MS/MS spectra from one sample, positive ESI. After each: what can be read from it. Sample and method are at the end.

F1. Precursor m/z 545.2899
Top [over 50%]: 215.141, 230.115 [C9H16N3O4+] | High [15 to 50%]: 316.189 | Mid [4 to 15%]: 119.082 [C4H11N2O2+], 150.059, 153.103 [C8H13N2O+], 169.135 [C9H17N2O+], 181.094 [C4H13N4O4+], 185.095 [C13H13O+], 195.085, 202.118 [C8H16N3O3+], 210.090 [C14H12NO+], 213.087, 216.135 [C9H18N3O3+], 227.097 [C5H15N4O6+], 231.121, 237.134, 250.120, 298.175, 317.195, 331.155 [C8H23N6O8+], 427.238 [C16H35N4O9+ (loss of C7H6N2)]
Interpretation: C23H41N6O9+; most likely C23H40N6O9 as [M+H]+. No structure assigned. Likely class: Carboxylic acids and derivatives. It comes off at 1.9 min.
Structure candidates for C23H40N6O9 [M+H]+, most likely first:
- CC(C)C(NC(=O)C1CCCN1C(=O)C(NC(=O)C(CCC(N)=O)NC(=O)C(N)C(C)O)C(C)O)C(=O)O (in silico): 22%
- something else: 78%

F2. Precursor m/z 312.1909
Top [over 50%]: 116.070 [C5H10NO2+ (loss of C10H16N2O2)], 213.125 [C10H17N2O3+ (loss of C5H9NO)] | High [15 to 50%]: 70.063, 110.070 [C5H8N3+] | Mid [4 to 15%]: 72.083, 84.082 [C5H10N+], 93.041, 98.064, 100.016, 104.053, 111.072, 122.073, 124.039 [C6H6NO2+ (loss of C9H20N2O2)], 131.006, 136.073, 156.060, 158.041, 169.135 [C9H17N2O+ (loss of C6H9NO3)], 200.095, 214.122 [C14H16NO+ (loss of CH10N2O3)], 235.111, 297.079
Interpretation: Val-pro-pro, CC(C)C(N)C(=O)N1CCCC1C(=O)N1CCCC1C(=O)O or a close isomer (C15H25N3O4, [M+H]+). Likely class: Polypeptides. It comes off at 1.9 min.
Structure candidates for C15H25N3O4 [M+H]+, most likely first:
- Val-pro-pro, CC(C)C(N)C(=O)N1CCCC1C(=O)N1CCCC1C(=O)O: 91%
- something else: 9%

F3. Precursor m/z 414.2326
Top [over 50%]: 244.128 | High [15 to 50%]: 147.075, 227.101 [C10H15N2O4+ (loss of C8H17N3O2)] | Mid [4 to 15%]: 70.062, 130.046, 143.117, 213.120 [C5H17N4O5+], 237.128, 245.134 | Low [up to 4%]: 130.103, 171.973, 231.111, 273.148
Interpretation: C18H32N5O6+; most likely C18H31N5O6 as [M+H]+. No structure assigned. Likely class: Polypeptides. It comes off at 1.9 min.
Structure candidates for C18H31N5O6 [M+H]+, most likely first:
- CCC(C)C(NC(=O)CN)C(=O)N1CCCC1C(=O)NC(CCC(N)=O)C(=O)O (in silico): 11%
- CC(C)CC(NC(=O)CN)C(=O)N1CCCC1C(=O)NC(CCC(N)=O)C(=O)O (in silico): 5%
- something else: 84%

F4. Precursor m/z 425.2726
Top [over 50%]: 169.134 [C9H17N2O+], 183.149 [C10H19N2O+], 197.125 [C5H17N4O4+], 211.142 | High [15 to 50%]: 116.071 [C5H10NO2+], 212.143, 215.139 [C10H19N2O3+] | Mid [4 to 15%]: 70.064 [C4H8N+], 86.094, 100.073, 117.076, 136.073, 167.151, 170.142, 184.151, 198.125, 236.098, 266.156 [C18H20NO+ (loss of C3H17N3O4)], 282.207 [C16H28NO3+ (loss of C5H9N3O2)], 320.861, 367.167, 387.145
Interpretation: C21H37N4O5+; most likely C21H36N4O5 as [M+H]+. No structure assigned. It comes off at 2.5 min.
Structure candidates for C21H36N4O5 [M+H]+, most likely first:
- CC(C)CC(N)C(=O)N1CCCC1C(=O)NC(C(=O)N1CCCC1C(=O)O)C(C)C (in silico): 14%
- CCC(C)C(N)C(=O)N1CCCC1C(=O)NC(C(=O)N1CCCC1C(=O)O)C(C)C (in silico): 4%
- something else: 82%

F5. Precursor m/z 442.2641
Top [over 50%]: 230.113 [C9H16N3O4+] | High [15 to 50%]: 213.091 [C14H13O2+] | Mid [4 to 15%]: 70.063, 86.091, 147.078 [C5H11N2O3+], 173.128 [C8H17N2O2+], 185.164 [C10H21N2O+], 231.116, 244.127
Interpretation: C20H36N5O6+; most likely C20H35N5O6 as [M+H]+. No structure assigned. It comes off at 1.9 min.
Structure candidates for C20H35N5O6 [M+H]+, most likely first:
- CCC(C)C(N)C(=O)NC(C(=O)N1CCCC1C(=O)NC(CC(N)=O)C(=O)O)C(C)C (in silico): 8%
- CC(C)CC(N)C(=O)NC(C(=O)N1CCCC1C(=O)NC(CC(N)=O)C(=O)O)C(C)C (in silico): 4%
- something else: 88%

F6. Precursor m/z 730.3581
Top [over 50%]: 244.166 [C11H22N3O3+] | High [15 to 50%]: 217.133 [C13H17N2O+], 340.135, 730.362 [precursor] | Mid [4 to 15%]: 129.100, 147.113 [C6H15N2O2+], 226.154 [C11H20N3O2+], 245.164 [C15H21N2O+], 341.134, 391.236, 459.207, 487.210, 488.284
Interpretation: C35H52N7O8S+; most likely C35H51N7O8S as [M+H]+. No structure assigned. It comes off at 2.7 min.
Structure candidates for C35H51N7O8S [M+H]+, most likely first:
- CSCCC(NC(=O)C1CCC(=O)N1)C(=O)N1CCCC1C(=O)NC(Cc1ccccc1)C(=O)N1CCCC1C(=O)NC(CCCCN)C(=O)O (in silico): 23%
- something else: 77%

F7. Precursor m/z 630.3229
Top [over 50%]: 244.129 | High [15 to 50%]: 245.133, 391.200 | Mid [4 to 15%]: 120.081 [C8H10N+], 129.101 [C6H13N2O+], 147.081 [C10H11O+], 159.028, 215.146, 227.097 [C5H15N4O6+], 240.133 [C11H18N3O3+], 359.211, 369.197 [C13H29N4O8+], 387.203, 456.268, 484.270, 630.319 [precursor] | Low [up to 4%]: 110.073, 285.128, 310.129, 329.169, 361.207, 448.295
Interpretation: C30H44N7O8+; most likely C30H43N7O8 as [M+H]+. No structure assigned. Likely class: Polypeptides. It comes off at 2.3 min.
Structure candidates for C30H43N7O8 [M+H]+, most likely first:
- NCCCCC(NC(=O)C1CCC(=O)N1)C(=O)NC(Cc1ccccc1)C(=O)N1CCCC1C(=O)NC(CCC(N)=O)C(=O)O (in silico): 23%
- something else: 77%

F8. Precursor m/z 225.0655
Top [over 50%]: 179.060 [C12H7N2+ (loss of CH2O2)] | High [15 to 50%]: 180.068, 207.054 [C13H7N2O+ (loss of H2O)] | Mid [4 to 15%]: 72.941, 86.093, 120.046, 128.053, 130.052, 156.060, 157.921, 159.068, 178.027, 181.077 [C12H9N2+ (loss of CO2)], 189.071, 200.998, 208.044 | Low [up to 4%]: 152.045, 206.081, 225.062
Interpretation: C13H8N2O2, seen as [M+H]+; assigned to phenazine-1-carboxylic acid, O=C(O)c1cccc2nc3ccccc3nc12. Likely class: Diazanaphthalenes. It comes off at 2.8 min.
Structure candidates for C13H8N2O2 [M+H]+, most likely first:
- phenazine-1-carboxylic acid, O=C(O)c1cccc2nc3ccccc3nc12: 91%
- something else: 9%

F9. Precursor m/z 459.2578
Top [over 50%]: 263.137, 360.190 [C19H26N3O4+ (loss of C5H9NO)] | High [15 to 50%]: 169.130, 197.125 [C5H17N4O4+] | Mid [4 to 15%]: 70.061, 98.057, 120.081 [C8H10N+], 264.138, 361.194, 364.214 [C20H30NO5+ (loss of C4H5N3)] | Low [up to 4%]: 126.052, 153.139, 195.113, 196.139, 251.129, 276.127, 307.005, 362.169, 365.230
Interpretation: C24H35N4O5+; most likely C24H34N4O5 as [M+H]+. No structure assigned. Likely class: Polypeptides. It comes off at 2.7 min.
Structure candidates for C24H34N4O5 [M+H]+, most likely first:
- CC(C)C(N)C(=O)N1CCCC1C(=O)N1CCCC1C(=O)NC(Cc1ccccc1)C(=O)O (in silico): 23%
- something else: 77%

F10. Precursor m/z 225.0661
Top [over 50%]: 179.060 [C12H7N2+ (loss of CH2O2)] | High [15 to 50%]: 207.055 [C13H7N2O+ (loss of H2O)] | Mid [4 to 15%]: 152.047, 180.062, 197.072 [C12H9N2O+ (loss of CO)], 208.056, 225.064 [precursor]
Interpretation: C13H8N2O2, seen as [M+H]+; assigned to phenazine-1-carboxylic acid, O=C(O)c1cccc2nc3ccccc3nc12. Likely class: Diazanaphthalenes. It comes off at 3.4 min.
Structure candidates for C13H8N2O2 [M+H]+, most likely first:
- phenazine-1-carboxylic acid, O=C(O)c1cccc2nc3ccccc3nc12: 96%
- something else: 4%

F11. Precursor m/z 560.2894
Top [over 50%]: 217.117 [C9H17N2O4+] | High [15 to 50%]: 203.101 [C8H15N2O4+], 231.097 [C9H15N2O5+] | Mid [4 to 15%]: 86.095 [C5H12N+], 140.072 [C7H10NO2+], 218.120, 232.100, 244.133 [C15H18NO2+], 330.202 [C15H28N3O5+] | Low [up to 4%]: 185.095
Interpretation: C24H42N5O10+; most likely C24H41N5O10 as [M+H]+. No structure assigned. Likely class: Polypeptides. It comes off at 2.2 min.
Structure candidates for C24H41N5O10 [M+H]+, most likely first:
- CCC(C)C(NC(=O)C(CCC(=O)O)NC(=O)C(N)C(C)O)C(=O)N1CCCC1C(=O)NC(C(=O)O)C(C)O (in silico): 12%
- CC(C)CC(NC(=O)C(CCC(=O)O)NC(=O)C(N)C(C)O)C(=O)N1CCCC1C(=O)NC(C(=O)O)C(C)O (in silico): 7%
- something else: 81%

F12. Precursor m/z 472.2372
Top [over 50%]: 183.112 [C9H15N2O2+], 208.109 [C10H14N3O2+], 209.092 [C10H13N2O3+], 355.155 | High [15 to 50%]: 102.053, 180.114 [C9H14N3O+], 181.095, 191.074, 199.107 [C9H15N2O3+], 211.107 [C10H15N2O3+], 229.118 [C10H17N2O4+], 261.121, 337.143, 338.136 [C15H20N3O6+ (loss of C5H14N2O2)], 344.183 [C15H26N3O6+ (loss of C5H8N2O2)], 454.229 [C20H32N5O7+ (loss of H2O)], 455.239 | Mid [4 to 15%]: 83.060 [C4H7N2+], 148.059, 172.073, 227.104, 230.118 [C14H16NO2+]
Interpretation: C20H34N5O8+; most likely C20H33N5O8 as [M+H]+. No structure assigned. It comes off at 1.9 min.
Structure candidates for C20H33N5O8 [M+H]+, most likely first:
- CC(C)C(NC(=O)C(CCC(=O)O)NC(=O)C1CCCN1C(=O)C(N)CCC(N)=O)C(=O)O (in silico): 12%
- something else: 88%

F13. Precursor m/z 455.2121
Top [over 50%]: 215.139 [C10H19N2O3+] | Mid [4 to 15%]: 70.063, 167.075, 169.133 [C9H17N2O+], 181.100 [C14H13+], 195.074, 209.105, 213.087 [C9H13N2O4+], 216.137, 292.122 | Low [up to 4%]: 84.040, 211.147, 241.079
Interpretation: C20H31N4O8+; most likely C20H30N4O8 as [M+H]+. No structure assigned. Likely class: Polypeptides. It comes off at 2.1 min.
Structure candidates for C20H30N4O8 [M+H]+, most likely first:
- CC(C)C(NC(=O)C1CCCN1C(=O)C(CCC(=O)O)NC(=O)C1CCC(=O)N1)C(=O)O (in silico): 22%
- something else: 78%

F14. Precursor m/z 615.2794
Top [over 50%]: 247.111 | High [15 to 50%]: 129.102 [C6H13N2O+], 240.132, 248.111, 369.176 | Mid [4 to 15%]: 150.059 [C5H12NO2S+], 181.096 [C9H13N2O2+], 209.093, 222.124 [C11H16N3O2+], 249.104, 323.173, 351.167, 358.138, 370.183, 615.281 [precursor] | Low [up to 4%]: 111.092, 223.113, 227.102, 376.153
Interpretation: C26H43N6O9S+; most likely C26H42N6O9S as [M+H]+. No structure assigned. Likely class: Polypeptides. It comes off at 2.0 min.
Structure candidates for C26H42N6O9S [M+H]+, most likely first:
- CSCCC(NC(=O)C1CCCN1C(=O)C(CCC(=O)O)NC(=O)C(CCCCN)NC(=O)C1CCC(=O)N1)C(=O)O (in silico): 21%
- something else: 79%

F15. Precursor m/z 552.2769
Top [over 50%]: 439.196, 552.275 [precursor] | High [15 to 50%]: 229.153, 342.149 [C21H21NNaO2+] | Mid [4 to 15%]: 70.063, 162.065, 177.068, 183.155, 212.146 [C7H19N5NaO+], 217.137, 232.110, 256.134 [C16H18NO2+], 296.129, 307.161, 313.144, 323.665, 361.655, 440.203, 441.719, 442.725, 457.737, 459.689
Interpretation: C27H39N5NaO6+; most likely C27H39N5O6 as [M+Na]+. No structure assigned. Likely class: Polypeptides. This ion alone may not settle the call. It comes off at 2.9 min.

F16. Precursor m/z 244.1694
Top [over 50%]: 159.067, 244.170 [precursor] | High [15 to 50%]: 172.076 [C11H10NO+ (piece *CCc1cc(=O)c2ccccc2[nH]1)] | Mid [4 to 15%]: 160.070 | Low [up to 4%]: 130.064, 173.083
Interpretation: C16H21NO, seen as [M+H]+; assigned to HHQ, CCCCCCCc1cc(=O)c2ccccc2[nH]1. Likely class: Quinolines and derivatives. It comes off at 4.0 min.
Structure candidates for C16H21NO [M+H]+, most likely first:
- HHQ, CCCCCCCc1cc(=O)c2ccccc2[nH]1: 100%
- something else: 0%

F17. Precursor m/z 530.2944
Top [over 50%]: 229.153 [C11H21N2O3+] | High [15 to 50%]: 120.082 [C8H10N+], 155.079, 217.132, 286.177, 383.224 | Mid [4 to 15%]: 127.085, 183.148, 219.213 [C16H27+], 230.159, 233.101, 245.126, 284.143 [C21H18N+], 323.160 [C16H23N2O5+], 376.221, 399.203, 530.297 [precursor] | Low [up to 4%]: 128.076, 244.127, 246.124, 268.117, 462.193
Interpretation: C27H40N5O6+; most likely C27H39N5O6 as [M+H]+. No structure assigned. Likely class: Polypeptides. It comes off at 2.8 min.
Structure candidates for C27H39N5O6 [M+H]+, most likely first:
- CCC(C)C(NC(=O)C1CCCN1C(=O)CNC(=O)C1CCCN1C(=O)C(N)Cc1ccccc1)C(=O)O: 30%
- CC(C)CC(NC(=O)C1CCCN1C(=O)CNC(=O)C1CCCN1C(=O)C(N)Cc1ccccc1)C(=O)O (in silico): 7%
- something else: 63%

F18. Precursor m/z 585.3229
Top [over 50%]: 226.120, 472.240 | High [15 to 50%]: 198.127 [C14H16N+], 211.142, 227.122, 229.115 [C5H17N4O6+], 258.112 [C15H16NO3+], 355.159, 357.177 [C15H25N4O6+], 375.190, 468.241 [C21H34N5O7+ (loss of C5H11NO2)], 473.240 | Mid [4 to 15%]: 183.148 [C10H19N2O+], 230.119 [C14H16NO2+], 236.127, 241.093, 244.133 [C15H18NO2+], 321.188, 327.169 [C14H23N4O5+], 356.168, 358.169, 585.320 [precursor]
Interpretation: C26H45N6O9+; most likely C26H44N6O9 as [M+H]+. No structure assigned. It comes off at 2.3 min.
Structure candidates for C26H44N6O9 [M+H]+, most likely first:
- CC(C)CC(N)C(=O)N1CCCC1C(=O)NC(CCC(N)=O)C(=O)NC(CCC(=O)O)C(=O)NC(C(=O)O)C(C)C (in silico): 11%
- CCC(C)C(N)C(=O)N1CCCC1C(=O)NC(CCC(N)=O)C(=O)NC(CCC(=O)O)C(=O)NC(C(=O)O)C(C)C (in silico): 6%
- something else: 83%

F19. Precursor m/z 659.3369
Top [over 50%]: 344.182 | High [15 to 50%]: 141.104 [C7H13N2O+], 169.096, 199.109 [C9H15N2O3+], 217.133 [C13H17N2O+], 227.102, 229.118 | Mid [4 to 15%]: 170.098, 245.122, 247.133, 262.085, 278.186, 299.160, 316.163, 319.174, 326.167, 345.183, 491.241, 492.258, 545.255, 588.325 [C31H46N3O8+ (loss of CHN3O)], 659.340 [precursor]
Interpretation: C32H47N6O9+; most likely C32H46N6O9 as [M+H]+. No structure assigned. Likely class: Carboxylic acids and derivatives. It comes off at 2.8 min.
Structure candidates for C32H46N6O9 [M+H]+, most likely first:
- CC(N)C(=O)N1CCCC1C(=O)NC(Cc1ccccc1)C(=O)N1CCCC1C(=O)NC(CCC(=O)O)C(=O)NC(C(=O)O)C(C)C (in silico): 23%
- something else: 77%

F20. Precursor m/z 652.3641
Top [over 50%]: 314.170 | High [15 to 50%]: 208.109, 217.118, 315.169, 339.207, 634.358 [C30H48N7O8+ (loss of H2O)] | Mid [4 to 15%]: 70.065 [C4H8N+], 181.090, 207.095, 209.092 [C10H13N2O3+], 218.120, 226.119 [C10H16N3O3+], 275.185, 296.160, 316.186, 321.190, 322.181, 419.239, 427.250, 436.256, 485.347, 635.363
Interpretation: C30H50N7O9+; most likely C30H49N7O9 as [M+H]+. No structure assigned. Likely class: Polypeptides. It comes off at 2.2 min.
Structure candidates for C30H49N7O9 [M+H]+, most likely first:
- CC(C)CC(NC(=O)C1CCCN1C(=O)C(N)CCC(N)=O)C(=O)N1CCCC1C(=O)N1CCCC1C(=O)NC(C(=O)O)C(C)O (in silico): 8%
- CCC(C)C(NC(=O)C1CCCN1C(=O)C(N)CCC(N)=O)C(=O)N1CCCC1C(=O)N1CCCC1C(=O)NC(C(=O)O)C(C)O (in silico): 4%
- something else: 88%

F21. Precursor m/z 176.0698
Top [over 50%]: 159.067 | High [15 to 50%]: 130.064 [C9H8N+ (loss of CH2O2)], 176.070 [precursor] | Mid [4 to 15%]: 103.053 [C8H7+ (loss of C2H3NO2)], 116.051 [C8H6N+ (loss of C2H4O2)], 120.042, 131.067, 158.062 [C10H8NO+ (loss of H2O)], 160.070, 161.047
Interpretation: C10H10NO2+; most likely C10H9NO2 as [M+H]+. No structure assigned. Likely class: Quinolines and derivatives. It comes off at 2.3 min.
Structure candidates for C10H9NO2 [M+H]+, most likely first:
- 1-hydroxy-2-methylquinolin-4-one, Cc1cc(=O)c2ccccc2n1O: 46%
- something else: 54%

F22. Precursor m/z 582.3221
Top [over 50%]: 129.101, 215.140 [C10H19N2O3+] | High [15 to 50%]: 240.130 [C6H18N5O5+], 351.171, 582.316 | Mid [4 to 15%]: 84.078, 101.109 [C5H13N2+], 130.103, 151.084, 167.083 [C8H11N2O2+], 212.105, 222.121, 225.118 [C6H17N4O5+], 241.120, 264.153 [C10H22N3O5+], 265.740, 343.227, 344.183, 368.190, 382.232, 465.241 [C21H33N6O6+ (loss of C5H11NO2)], 468.230
Interpretation: C26H44N7O8+; most likely C26H43N7O8 as [M+H]+. No structure assigned. Likely class: Polypeptides. It comes off at 1.8 min.

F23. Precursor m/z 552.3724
Top [over 50%]: 229.153 [C11H21N2O3+] | High [15 to 50%]: 211.144 [C11H19N2O2+] | Mid [4 to 15%]: 70.065 [C4H8N+], 86.095 [C5H12N+], 183.148 [C10H19N2O+], 184.151, 212.144 [C15H18N+], 230.157, 324.228, 342.232 | Low [up to 4%]: 156.076, 165.138, 193.133, 208.042, 244.148, 296.223, 374.976, 396.291, 422.277
Interpretation: C28H50N5O6+; most likely C28H49N5O6 as [M+H]+. No structure assigned. It comes off at 3.1 min.
Structure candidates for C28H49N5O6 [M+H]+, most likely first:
- CC(C)CC(N)C(=O)N1CCCC1C(=O)NC(CC(C)C)C(=O)N1CCCC1C(=O)NC(CC(C)C)C(=O)O: 33%
- CCC(C)C(N)C(=O)N1CCCC1C(=O)NC(C(=O)N1CCCC1C(=O)NC(C(=O)O)C(C)CC)C(C)CC (in silico): 10%
- something else: 57%

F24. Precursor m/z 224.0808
Top [over 50%]: 179.059 [C12H7N2+ (loss of CH3NO)] | High [15 to 50%]: 180.058, 207.057 [C13H7N2O+ (loss of NH3)] | Mid [4 to 15%]: 153.045, 170.057, 181.072, 182.081, 196.085 [C12H10N3+ (loss of CO)], 197.070 [C12H9N2O+ (loss of HCN)], 198.075, 208.061 | Low [up to 4%]: 150.982, 171.055
Interpretation: C13H9N3O, seen as [M+H]+; assigned to phenazine-1-carboxamide, NC(=O)c1cccc2nc3ccccc3nc12. Likely class: Diazanaphthalenes. It comes off at 3.1 min.
Structure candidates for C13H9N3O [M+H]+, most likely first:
- phenazine-1-carboxamide, NC(=O)c1cccc2nc3ccccc3nc12: 93%
- something else: 7%

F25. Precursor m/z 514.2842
Top [over 50%]: 284.124 [C12H18N3O5+], 415.217 [C18H31N4O7+ (loss of C5H9NO)] | High [15 to 50%]: 70.063 [C4H8N+], 155.080, 159.077 [C6H11N2O3+], 197.130, 243.135, 318.163, 397.207 [C18H29N4O6+ (loss of C5H11NO2)], 416.219 | Mid [4 to 15%]: 84.041, 156.086, 169.132 [C9H17N2O+], 183.148 [C10H19N2O+], 254.148, 256.127, 261.141 [C18H17N2+], 285.126, 302.133, 355.193, 383.194, 514.291 [precursor]
Interpretation: C23H40N5O8+; most likely C23H39N5O8 as [M+H]+. No structure assigned. It comes off at 2.3 min.
Structure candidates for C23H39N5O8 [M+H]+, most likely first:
- CC(C)CC(NC(=O)C(CCC(=O)O)NC(=O)CNC(=O)C1CCCN1C(=O)C(N)C(C)C)C(=O)O (in silico): 7%
- CCC(C)C(NC(=O)C(CCC(=O)O)NC(=O)CNC(=O)C1CCCN1C(=O)C(N)C(C)C)C(=O)O (in silico): 4%
- something else: 89%

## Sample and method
Organism or sample type: Pseudomonas aeruginosa
Instrument: microTOF LC
Preparation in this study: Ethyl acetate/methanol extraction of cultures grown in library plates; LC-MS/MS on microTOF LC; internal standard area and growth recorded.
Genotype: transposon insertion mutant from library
Strain: PA14
Extract: ethyl acetate/methanol
Data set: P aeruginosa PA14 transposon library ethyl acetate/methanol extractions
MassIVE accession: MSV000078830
